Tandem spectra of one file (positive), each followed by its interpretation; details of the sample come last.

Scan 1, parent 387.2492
[100.112, 0.304] "C6H14N+"
[101.060, 0.109] "C5H9O2+"
[111.044, 0.084] "C6H7O2+"
[114.055, 0.352] "C5H8NO2+"
[129.055, 0.115] "C6H9O3+"
[168.138, 0.085] "C10H18NO+"
[182.154, 0.176] "C11H20NO+"
[196.133, 1.000] "C11H18NO2+"
[210.149, 0.471] "C12H20NO2+"
[213.160, 0.113] "C11H21N2O2+"
[228.160, 0.210] "C12H22NO3+"
[323.197, 0.510] "C17H27N2O4+ (loss of C2H8O2)"
[355.223, 0.347] "C18H31N2O5+ (loss of CH4O)"
[387.249, 0.168] "C19H35N2O6+ (precursor)"
Interpretation: C19H35N2O6+; most likely C19H34N2O6 as [M+H]+. No structure assigned. Eluted at 5.9 min.

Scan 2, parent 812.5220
[81.070, 0.039]
[87.044, 0.206] "C4H7O2+"
[89.060, 1.000] "C4H9O2+"
[99.081, 0.153] "C6H11O+"
[113.096, 0.040]
[131.070, 0.063] "C6H11O3+"
[133.086, 0.673] "C6H13O3+"
[143.107, 0.049] "C8H15O2+"
[177.112, 0.188] "C8H17O4+"
[221.138, 0.030]
[283.176, 0.037]
[795.496, 0.042] "C36H75O18+ (loss of NH3)"
Interpretation: C36H78NO18+; most likely C36H74O18 as [M+NH4]+. No structure assigned. Class: Organooxygen compounds. Eluted at 6.0 min.
Candidates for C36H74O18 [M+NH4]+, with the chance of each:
  CCC(COCCOCCOCCOCCOCCO)(COCCOCCOCCOCCOCCO)COCCOCCOCCOCCOCCO, p=0.30
  CCC(COCCOCCOCCOCCO)(COCCOCCOCCOCCO)COCCOCCOCCOCCOCCOCCOCCO (in silico), p=0.05
  CCC(CO)(COCCOCCOCCOCCOCCOCCOCCO)COCCOCCOCCOCCOCCOCCOCCOCCO (in silico), p=0.04
  not listed, p=0.61

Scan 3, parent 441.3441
[100.112, 0.243] "C6H14N+"
[128.071, 0.173] "C6H10NO2+"
[170.154, 0.459] "C10H20NO+"
[182.154, 0.257] "C11H20NO+"
[198.149, 0.994] "C11H20NO2+"
[209.165, 0.206] "C12H21N2O+"
[210.149, 1.000] "C12H20NO2+"
[227.176, 0.177] "C12H23N2O2+"
[244.202, 0.297] "C12H26N3O2+"
[297.254, 0.224] "C17H33N2O2+"
[314.281, 0.223] "C17H36N3O2+"
[337.213, 0.220]
[424.317, 0.405] "C23H42N3O4+ (loss of NH3)"
[441.344, 0.633] "C23H45N4O4+ (precursor)"
Interpretation: C23H45N4O4+; most likely C23H44N4O4 as [M+H]+. No structure assigned. Eluted at 6.0 min.

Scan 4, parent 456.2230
[114.092, 0.317]
[170.154, 0.324] "C10H20NO+"
[198.149, 1.000] "C11H20NO2+"
[199.152, 0.310]
[311.233, 0.447]
[343.155, 0.319] "C20H23O5+"
[357.170, 0.411] "C21H25O5+ (loss of CH9NO4)"
[361.165, 0.305] "C20H25O6+ (loss of C2H9NO3)"
[375.143, 0.348] "C20H23O7+ (loss of C2H11NO2)"
[375.181, 0.387] "C21H27O6+ (loss of CH7NO3)"
[385.165, 0.320] "C22H25O6+ (loss of H9NO3)"
[403.176, 0.590] "C22H27O7+ (loss of 2 H2O + NH3)"
[421.147, 0.551]
[421.188, 0.641]
Interpretation: Composition C22H34NO9+; not identified further. Eluted at 6.0 min.

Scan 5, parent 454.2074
[100.112, 0.365]
[114.091, 0.179]
[182.154, 0.206] "C11H20NO+"
[192.138, 0.175] "C12H18NO+"
[209.165, 0.263]
[210.149, 1.000] "C12H20NO2+"
[228.160, 0.277] "C12H22NO3+"
[355.154, 0.188] "C21H23O5+ (loss of CH9NO4)"
[373.164, 0.287] "C21H25O6+ (loss of CH7NO3)"
[391.178, 0.194]
[401.159, 0.294] "C22H25O7+ (loss of 2 H2O + NH3)"
[419.169, 0.507] "C22H27O8+ (loss of H2O + NH3)"
[436.324, 0.266]
[437.182, 0.250]
Interpretation: Composition C22H32NO9+; not identified further. Eluted at 6.0 min.

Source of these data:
Source given for the study: environmental samples
MS platform: Q Exactive
Study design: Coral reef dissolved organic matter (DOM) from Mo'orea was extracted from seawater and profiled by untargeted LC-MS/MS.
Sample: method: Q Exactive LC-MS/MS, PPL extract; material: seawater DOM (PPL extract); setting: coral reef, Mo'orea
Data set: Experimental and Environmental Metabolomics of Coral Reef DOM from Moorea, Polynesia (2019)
